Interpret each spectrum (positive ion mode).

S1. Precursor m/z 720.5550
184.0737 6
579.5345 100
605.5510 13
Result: Ion formula C39H79NO8P+; adduct and structure open. Likely class: Glycerophospholipids. tR 9.8 min. Energy setting: 22.5.
Peaks:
579.5345 C37H71O4+
184.0737 C5H15NO4P+

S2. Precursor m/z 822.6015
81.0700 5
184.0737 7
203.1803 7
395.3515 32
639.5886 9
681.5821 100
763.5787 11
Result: Ion formula C47H85NO8P+; adduct and structure open. Likely class: Glycerophospholipids. tR 9.9 min. Energy setting: 22.5.
Peaks:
681.5821 C45H77O4+
395.3515 C25H47O3+
203.1803 C15H23+
184.0737 C5H15NO4P+
81.0700 C6H9+

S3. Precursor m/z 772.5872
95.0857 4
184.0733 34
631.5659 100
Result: Ion formula C43H83NO8P+; adduct and structure open. Likely class: Glycerophospholipids. tR 10.0 min. Energy setting: 22.5.
Peaks:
631.5659 C41H75O4+
184.0733 C5H15NO4P+

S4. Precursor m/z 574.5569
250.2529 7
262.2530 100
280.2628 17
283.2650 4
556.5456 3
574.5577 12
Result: Ion formula C38H72NO2+; adduct and structure open. Likely class: Fatty Acyls. tR 9.9 min. Energy setting: 22.5.
Peaks:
574.5577 C38H72NO2+ (precursor)
280.2628 C18H34NO+
262.2530 C18H32N+
250.2529 C17H32N+

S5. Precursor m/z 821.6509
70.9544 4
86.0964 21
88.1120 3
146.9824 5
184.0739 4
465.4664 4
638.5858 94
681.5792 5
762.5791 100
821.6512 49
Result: Likely formula C46H91N2O6P ([M+Na]+, ion C46H91N2NaO6P+). Likely class: Sphingolipids. tR 10.0 min. Energy setting: 22.5.
Peaks:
821.6512 C46H91N2NaO6P+ (precursor)
762.5791 C43H82NNaO6P+
146.9824 C2H5NaO4P+
86.0964 C5H12N+

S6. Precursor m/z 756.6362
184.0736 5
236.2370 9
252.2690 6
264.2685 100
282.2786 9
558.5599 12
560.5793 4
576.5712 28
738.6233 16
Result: HexCer 18:1;O2/20:0, C44H85NO8, [M+H]+; hexosylceramide by its class-specific fragments. tR 9.9 min. Energy setting: 22.5.
Peaks:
738.6233 C44H84NO7+
576.5712 C38H74NO2+
558.5599 C38H72NO+
282.2786 C18H36NO+
264.2685 C18H34N+
252.2690 C17H34N+
236.2370 C16H30N+

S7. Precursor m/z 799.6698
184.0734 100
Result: Lipid SM 41:2;O2 (C46H91N2O6P, [M+H]+); chains and positions are not fixed. tR 9.9 min. Energy setting: 22.5.
Peaks:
184.0734 C5H15NO4P+

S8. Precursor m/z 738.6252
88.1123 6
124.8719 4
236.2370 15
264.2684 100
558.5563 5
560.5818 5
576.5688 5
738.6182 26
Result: Likely formula C44H85NO8 ([M+H-H2O]+, ion C44H84NO7+). Likely class: Sphingolipids. tR 9.9 min. Energy setting: 22.5.
Peaks:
738.6182 C44H84NO7+ (precursor)
576.5688 C38H74NO2+
264.2684 C18H34N+
236.2370 C16H30N+
88.1123 C5H14N+

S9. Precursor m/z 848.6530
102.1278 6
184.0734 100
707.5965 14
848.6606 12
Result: [M+H]+ of PC O-42:6, C50H90NO7P (rule-based lipid annotation). tR 9.9 min. Energy setting: 22.5.
Peaks:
848.6606 C50H91NO7P+ (precursor)
184.0734 C5H15NO4P+
102.1278 C6H16N+

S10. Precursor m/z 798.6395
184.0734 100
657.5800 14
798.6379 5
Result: Likely formula C46H88NO7P ([M+H]+, ion C46H89NO7P+). Likely class: Glycerophospholipids. tR 10.0 min. Energy setting: 22.5.
Peaks:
798.6379 C46H89NO7P+ (precursor)
657.5800 C43H77O4+
184.0734 C5H15NO4P+

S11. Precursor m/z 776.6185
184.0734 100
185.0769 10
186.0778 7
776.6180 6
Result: Likely formula C43H86NO8P ([M+H]+, ion C43H87NO8P+). tR 10.0 min. Energy setting: 22.5.
Peaks:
776.6180 C43H87NO8P+ (precursor)
184.0734 C5H15NO4P+

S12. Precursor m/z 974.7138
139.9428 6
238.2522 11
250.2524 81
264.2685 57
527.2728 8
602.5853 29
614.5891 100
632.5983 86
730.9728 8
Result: Not annotated. tR 9.7 min. Energy setting: 22.5.

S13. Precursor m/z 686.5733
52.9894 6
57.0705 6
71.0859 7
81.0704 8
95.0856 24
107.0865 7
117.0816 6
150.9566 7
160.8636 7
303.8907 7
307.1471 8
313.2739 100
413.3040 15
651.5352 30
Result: Level 3: DG 16:0_24:6 | C43H72O5 | [M+NH4]+. tR 9.9 min. Energy setting: 22.5.
Peaks:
651.5352 C43H71O4+
413.3040 C27H41O3+
313.2739 C19H37O3+
107.0865 C8H11+
95.0856 C7H11+
81.0704 C6H9+
71.0859 C5H11+
57.0705 C4H9+

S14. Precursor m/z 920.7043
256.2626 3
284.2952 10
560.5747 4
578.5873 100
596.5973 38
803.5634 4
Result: Likely formula C50H97NO13 ([M+H]+, ion C50H98NO13+). Likely class: Sphingolipids. tR 9.9 min. Energy setting: 22.5.
Peaks:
596.5973 C38H78NO3+
578.5873 C38H76NO2+
560.5747 C38H74NO+
284.2952 C18H38NO+

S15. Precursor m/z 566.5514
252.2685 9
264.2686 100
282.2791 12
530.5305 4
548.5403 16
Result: ceramide; Cer 18:1;O2/18:0; C36H71NO3; [M+H]+. tR 9.7 min. Energy setting: 22.5.
Peaks:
548.5403 C36H70NO2+
282.2791 C18H36NO+
264.2686 C18H34N+
252.2685 C17H34N+

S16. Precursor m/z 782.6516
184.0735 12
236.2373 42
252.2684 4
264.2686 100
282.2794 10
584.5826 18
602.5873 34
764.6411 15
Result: hexosylceramide; HexCer 40:2;O2; C46H87NO8; [M+H]+. tR 9.9 min. Energy setting: 22.5.
Peaks:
764.6411 C46H86NO7+
602.5873 C40H76NO2+
282.2794 C18H36NO+
264.2686 C18H34N+
252.2684 C17H34N+
236.2373 C16H30N+

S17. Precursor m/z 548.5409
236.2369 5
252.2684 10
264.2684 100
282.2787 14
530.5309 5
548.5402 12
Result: Ion formula C36H70NO2+; adduct and structure open. tR 9.8 min. Energy setting: 22.5.
Peaks:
548.5402 C36H70NO2+ (precursor)
530.5309 C36H68NO+
282.2787 C18H36NO+
264.2684 C18H34N+
252.2684 C17H34N+
236.2369 C16H30N+

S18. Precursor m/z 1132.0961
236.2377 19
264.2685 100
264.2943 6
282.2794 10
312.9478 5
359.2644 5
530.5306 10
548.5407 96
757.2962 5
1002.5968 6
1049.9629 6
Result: Ion formula C72H143N2O6+; adduct and structure open. Likely class: Sphingolipids. This ion alone may not settle the call. tR 9.8 min. Energy setting: 22.5.
Peaks:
282.2794 C18H36NO+
264.2685 C18H34N+
236.2377 C16H30N+

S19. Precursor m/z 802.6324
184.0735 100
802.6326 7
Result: Likely formula C45H88NO8P ([M+H]+, ion C45H89NO8P+). Likely class: Glycerophospholipids. tR 9.9 min. Energy setting: 22.5.
Peaks:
802.6326 C45H89NO8P+ (precursor)
184.0735 C5H15NO4P+

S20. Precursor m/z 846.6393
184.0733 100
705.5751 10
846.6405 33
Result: [M+H]+ of PC O-42:7, C50H88NO7P (rule-based lipid annotation). tR 9.8 min. Energy setting: 22.5.
Peaks:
846.6405 C50H89NO7P+ (precursor)
184.0733 C5H15NO4P+

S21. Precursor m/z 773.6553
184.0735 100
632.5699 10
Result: Lipid SM 39:1;O2 (C44H89N2O6P, [M+H]+); chains and positions are not fixed. tR 10.0 min. Energy setting: 22.5.
Peaks:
184.0735 C5H15NO4P+

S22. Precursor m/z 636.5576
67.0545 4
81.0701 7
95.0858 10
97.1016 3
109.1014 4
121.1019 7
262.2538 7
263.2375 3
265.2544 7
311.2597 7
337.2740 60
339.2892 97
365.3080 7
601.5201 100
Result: Head-group and chain ions give diacylglycerol: DG 18:1_18:2, C39H70O5, [M+NH4]+. tR 10.0 min. Energy setting: 22.5.
Peaks:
601.5201 C39H69O4+
339.2892 C21H39O3+
337.2740 C21H37O3+
311.2597 C19H35O3+
262.2538 C18H32N+
121.1019 C9H13+
95.0858 C7H11+
81.0701 C6H9+

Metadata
Organism: Homo sapiens
MS platform: Thermo Q Exactive Orbitrap
Method: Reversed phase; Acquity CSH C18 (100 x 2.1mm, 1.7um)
Time: 24 h
Material: HepG2 cells
Strain: HepG2
Treatment: untreated control
Project: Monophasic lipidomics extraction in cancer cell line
